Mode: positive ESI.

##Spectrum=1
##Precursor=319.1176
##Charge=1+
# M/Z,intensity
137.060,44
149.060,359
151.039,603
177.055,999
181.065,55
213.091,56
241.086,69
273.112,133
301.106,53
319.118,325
Main product ions: 273.112 C16H17O4+, 241.086 C15H13O3+, 213.091 C14H13O2+, 177.055 C10H9O3+, 151.039 C8H7O3+, 149.060 C9H9O2+. Likely formula C17H18O6 ([M+H]+, ion C17H19O6+). Elutes at 180 s.
Structure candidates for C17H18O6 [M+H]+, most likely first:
- COc1cc(C(=O)C(CO)c2ccc(O)c(OC)c2)ccc1O, p=41%
- Erone, COc1cc(C(=O)C(CO)Oc2ccccc2OC)ccc1O, p=18%
- COc1ccc(C(=O)C(O)Cc2ccc(O)c(OC)c2)c(O)c1, p=7%
- COc1ccc(O)c(C(=O)C(CO)c2ccc(OC)c(O)c2)c1, p=4%
- other, p=30%

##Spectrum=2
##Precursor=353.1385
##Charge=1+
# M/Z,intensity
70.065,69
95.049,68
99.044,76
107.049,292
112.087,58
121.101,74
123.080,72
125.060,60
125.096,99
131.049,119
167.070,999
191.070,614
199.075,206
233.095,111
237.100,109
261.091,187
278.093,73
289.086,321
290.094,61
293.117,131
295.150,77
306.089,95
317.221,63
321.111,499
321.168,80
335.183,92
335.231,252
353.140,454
Assigned ions: 321.111 C20H17O4+, 289.086 C19H13O3+, 199.075 C13H11O2+, 191.070 C11H11O3+, 167.070 C9H11O3+, 107.049 C7H7O+. Composition C21H21O5+; not identified further. Elutes at 216 s.

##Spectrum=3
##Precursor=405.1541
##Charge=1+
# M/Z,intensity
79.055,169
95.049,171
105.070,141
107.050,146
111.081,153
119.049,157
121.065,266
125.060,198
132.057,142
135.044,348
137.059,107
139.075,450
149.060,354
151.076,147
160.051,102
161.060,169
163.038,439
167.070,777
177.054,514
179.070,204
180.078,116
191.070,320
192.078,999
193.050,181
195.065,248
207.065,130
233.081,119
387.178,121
Main product ions: 177.054 C10H9O3+, 167.070 C9H11O3+, 163.038 C9H7O3+, 149.060 C9H9O2+, 139.075 C8H11O2+, 135.044 C8H7O2+. Likely formula C21H24O8 ([M+H]+, ion C21H25O8+). Elutes at 220 s.
Structure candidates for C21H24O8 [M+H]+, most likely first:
- Nitidanin, COc1cc(C2Oc3cc(C=CCO)cc(OC)c3OC2CO)cc(OC)c1O, p=13%
- other, p=87%

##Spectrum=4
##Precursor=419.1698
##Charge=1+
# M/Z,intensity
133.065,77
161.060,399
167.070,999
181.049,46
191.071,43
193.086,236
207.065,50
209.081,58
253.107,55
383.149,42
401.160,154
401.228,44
Peaks explained: 401.160 C22H25O7+, 193.086 C11H13O3+, 167.070 C9H11O3+, 161.060 C10H9O2+. Likely formula C22H26O8 ([M+H]+, ion C22H27O8+). Likely class: Furanoid lignans. Elutes at 240 s.
Structure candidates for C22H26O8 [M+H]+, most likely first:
- 3,4-bis[(4-hydroxy-3,5-dimethoxyphenyl)methyl]oxolan-2-one, COc1cc(CC2COC(=O)C2Cc2cc(OC)c(O)c(OC)c2)cc(OC)c1O (in silico), p=11%
- other, p=89%

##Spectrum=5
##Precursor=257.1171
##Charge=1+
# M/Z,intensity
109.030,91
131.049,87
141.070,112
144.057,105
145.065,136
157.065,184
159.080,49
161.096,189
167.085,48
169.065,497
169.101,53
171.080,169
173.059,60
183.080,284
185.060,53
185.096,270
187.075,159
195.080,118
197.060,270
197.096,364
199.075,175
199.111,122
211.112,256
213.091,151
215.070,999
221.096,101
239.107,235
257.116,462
Fragment formulas: 215.070 C13H11O3+, 169.065 C12H9O+. Composition C16H17O3+; not identified further. Elutes at 157 s.

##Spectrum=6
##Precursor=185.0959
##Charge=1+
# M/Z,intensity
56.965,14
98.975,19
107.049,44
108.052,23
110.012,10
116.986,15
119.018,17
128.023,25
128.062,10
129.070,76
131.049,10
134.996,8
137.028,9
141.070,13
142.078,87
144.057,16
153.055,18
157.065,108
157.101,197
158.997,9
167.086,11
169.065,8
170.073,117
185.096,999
Fragments: 157.101 C12H13+, 157.065 C11H9O+, 129.070 C10H9+. Composition C13H13O+; not identified further. Elutes at 156 s.

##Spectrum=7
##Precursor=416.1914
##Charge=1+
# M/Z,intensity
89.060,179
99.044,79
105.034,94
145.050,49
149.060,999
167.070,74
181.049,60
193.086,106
Main product ions: 193.086 C11H13O3+, 149.060 C9H9O2+, 89.060 C4H9O2+. Likely formula C19H26O9 ([M+NH4]+, ion C19H30NO9+). Likely class: Benzene and substituted derivatives. Elutes at 255 s.
Structure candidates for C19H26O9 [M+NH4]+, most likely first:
- O=C(CCC(=O)OCCOCCOC(=O)c1ccccc1)OCCOCCO (in silico), p=21%
- other, p=79%

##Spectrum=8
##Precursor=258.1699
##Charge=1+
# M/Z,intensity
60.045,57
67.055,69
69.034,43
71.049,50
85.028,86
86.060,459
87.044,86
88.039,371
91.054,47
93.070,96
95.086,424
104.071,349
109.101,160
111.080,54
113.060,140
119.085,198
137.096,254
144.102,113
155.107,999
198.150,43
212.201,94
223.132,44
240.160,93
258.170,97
Peaks explained: 155.107 C9H15O2+, 95.086 C7H11+, 88.039 C3H6NO2+, 86.060 C4H8NO+. Likely formula C13H23NO4 ([M+H]+, ion C13H24NO4+). Elutes at 222 s.

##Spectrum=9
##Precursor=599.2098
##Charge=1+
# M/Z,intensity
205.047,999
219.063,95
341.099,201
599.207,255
Assigned ions: 341.099 C17H18NaO6+, 219.063 C10H12NaO4+, 205.047 C9H10NaO4+. Likely formula C29H36O12 ([M+Na]+, ion C29H36NaO12+). Elutes at 179 s.

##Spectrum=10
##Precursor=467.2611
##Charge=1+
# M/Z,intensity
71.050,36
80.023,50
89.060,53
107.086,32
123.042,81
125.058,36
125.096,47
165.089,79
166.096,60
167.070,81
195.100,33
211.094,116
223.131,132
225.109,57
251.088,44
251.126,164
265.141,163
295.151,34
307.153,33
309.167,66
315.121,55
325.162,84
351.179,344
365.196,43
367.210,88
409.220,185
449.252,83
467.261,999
Peaks explained: 409.220 C20H34NaO7+, 351.179 C17H28NaO6+, 265.141 C13H22NaO4+, 251.126 C12H20NaO4+. Likely formula C23H40O8 ([M+Na]+, ion C23H40NaO8+). Elutes at 234 s.

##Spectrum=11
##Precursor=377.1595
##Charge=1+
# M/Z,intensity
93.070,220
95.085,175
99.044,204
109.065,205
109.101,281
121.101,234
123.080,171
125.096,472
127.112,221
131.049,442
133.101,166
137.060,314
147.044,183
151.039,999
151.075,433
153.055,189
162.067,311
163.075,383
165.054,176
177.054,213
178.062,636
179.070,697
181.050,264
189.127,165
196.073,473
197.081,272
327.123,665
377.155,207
Fragments: 327.123 C19H19O5+, 179.070 C10H11O3+, 151.075 C9H11O2+, 151.039 C8H7O3+, 131.049 C9H7O+, 125.096 C8H13O+. Composition C20H25O7+; not identified further. Elutes at 223 s.

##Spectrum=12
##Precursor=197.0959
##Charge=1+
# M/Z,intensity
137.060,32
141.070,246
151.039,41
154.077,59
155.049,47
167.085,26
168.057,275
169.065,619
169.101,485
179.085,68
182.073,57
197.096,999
Peaks explained: 169.101 C13H13+, 169.065 C12H9O+, 141.070 C11H9+. Composition C14H13O+; not identified further. Elutes at 157 s.

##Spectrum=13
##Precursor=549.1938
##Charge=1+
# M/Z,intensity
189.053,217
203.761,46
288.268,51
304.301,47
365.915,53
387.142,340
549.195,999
Main product ions: 387.142 C19H24NaO7+, 189.053 C9H10NaO3+. Composition C25H34NaO12+; not identified further. Elutes at 153 s.

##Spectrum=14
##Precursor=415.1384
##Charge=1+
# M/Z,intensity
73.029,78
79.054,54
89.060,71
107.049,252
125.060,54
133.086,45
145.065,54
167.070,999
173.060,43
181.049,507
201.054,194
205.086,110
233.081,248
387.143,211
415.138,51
Peaks explained: 387.143 C21H23O7+, 233.081 C13H13O4+, 201.054 C12H9O3+, 181.049 C9H9O4+, 167.070 C9H11O3+, 107.049 C7H7O+. Composition C22H23O8+; not identified further. Elutes at 214 s.
Structure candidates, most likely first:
- COc1cc(C=C(C=O)C(C=O)=Cc2cc(OC)c(O)c(OC)c2)cc(OC)c1O as [M+H]+, p=19%
- C=C(C(=O)c1cc(OC)c(O)c(OC)c1)C(CO)C(=O)c1cc(OC)c(O)c(OC)c1 as [M+H-H2O]+, p=7%
- COc1cc(C2OC(=O)C3C(c4cc(OC)c(O)c(OC)c4)OCC23)cc(OC)c1O as [M+H-H2O]+ (in silico), p=4%
- other, p=70%

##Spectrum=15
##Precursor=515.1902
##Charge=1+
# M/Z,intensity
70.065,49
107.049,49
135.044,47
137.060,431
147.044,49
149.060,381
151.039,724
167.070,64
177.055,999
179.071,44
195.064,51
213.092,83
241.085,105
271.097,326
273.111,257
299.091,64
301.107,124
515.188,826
Unassigned. Elutes at 186 s.

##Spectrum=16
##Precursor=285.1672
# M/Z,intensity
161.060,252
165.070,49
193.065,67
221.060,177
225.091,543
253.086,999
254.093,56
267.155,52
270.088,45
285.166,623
No confident match or formula. Elutes at 108 s.

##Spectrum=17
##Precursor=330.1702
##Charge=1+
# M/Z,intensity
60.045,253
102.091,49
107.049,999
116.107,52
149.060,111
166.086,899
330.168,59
Fragment formulas: 166.086 C9H12NO2+, 107.049 C7H7O+. Composition C19H24NO4+; not identified further. Elutes at 162 s.

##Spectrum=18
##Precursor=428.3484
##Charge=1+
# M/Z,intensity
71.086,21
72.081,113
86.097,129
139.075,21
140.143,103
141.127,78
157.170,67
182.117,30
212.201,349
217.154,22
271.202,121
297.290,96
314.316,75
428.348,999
Fragment formulas: 271.202 C14H27N2O3+, 212.201 C13H26NO+, 86.097 C5H12N+, 72.081 C4H10N+. Likely formula C23H45N3O4 ([M+H]+, ion C23H46N3O4+). Likely class: Fatty Acyls. Elutes at 243 s.
Structure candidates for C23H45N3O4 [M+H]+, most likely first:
- CCCCCCCCC(=O)NCCCCNCCCCCNC(=O)CCCC(=O)O (in silico), p=19%
- other, p=81%

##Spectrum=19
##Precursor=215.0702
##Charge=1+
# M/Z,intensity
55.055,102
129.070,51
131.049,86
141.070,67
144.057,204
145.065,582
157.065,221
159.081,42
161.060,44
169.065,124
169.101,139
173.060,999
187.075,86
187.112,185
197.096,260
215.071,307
Fragment formulas: 173.060 C11H9O2+, 169.065 C12H9O+, 157.065 C11H9O+, 145.065 C10H9O+. Composition C13H11O3+; not identified further. Elutes at 157 s.

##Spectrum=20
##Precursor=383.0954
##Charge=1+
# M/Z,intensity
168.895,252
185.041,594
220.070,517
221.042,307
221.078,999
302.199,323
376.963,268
Main product ions: 221.078 C10H14NaO4+, 221.042 C9H10NaO5+, 185.041 C6H10NaO5+. Likely formula C15H20O10 ([M+Na]+, ion C15H20NaO10+). Elutes at 69 s.
Structure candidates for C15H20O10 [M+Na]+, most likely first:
- Benzoic acid + 1O, 2MeO, O-Hex, COc1cc(C(=O)OC2OC(CO)C(O)C(O)C2O)cc(OC)c1O, p=11%
- Glucosyringic acid, COc1cc(C(=O)O)cc(OC)c1OC1OC(CO)C(O)C(O)C1O, p=9%
- COc1cc(C(=O)OC2OC(CO)C(O)C(O)C2O)cc(O)c1OC, p=3%
- other, p=77%

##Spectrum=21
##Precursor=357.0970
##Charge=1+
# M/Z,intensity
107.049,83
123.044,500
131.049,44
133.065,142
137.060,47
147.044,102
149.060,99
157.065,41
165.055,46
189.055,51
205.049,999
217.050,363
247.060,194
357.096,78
Fragment formulas: 247.060 C13H11O5+, 217.050 C12H9O4+, 205.049 C11H9O4+, 123.044 C7H7O2+. Likely formula C19H16O7 ([M+H]+, ion C19H17O7+). Likely class: Flavonoids. Elutes at 203 s.

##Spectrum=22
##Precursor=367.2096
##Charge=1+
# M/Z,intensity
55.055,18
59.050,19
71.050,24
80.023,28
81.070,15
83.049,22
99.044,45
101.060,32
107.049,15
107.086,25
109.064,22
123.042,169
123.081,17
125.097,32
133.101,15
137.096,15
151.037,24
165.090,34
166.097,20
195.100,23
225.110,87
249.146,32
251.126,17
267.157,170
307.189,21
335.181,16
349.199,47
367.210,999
Composition C18H32NaO6+; not identified further. Another ion of the same compound would help confirm this. Elutes at 237 s.

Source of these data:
Source given for the study: environmental samples
Mass spectrometer: Q Exactive
Method: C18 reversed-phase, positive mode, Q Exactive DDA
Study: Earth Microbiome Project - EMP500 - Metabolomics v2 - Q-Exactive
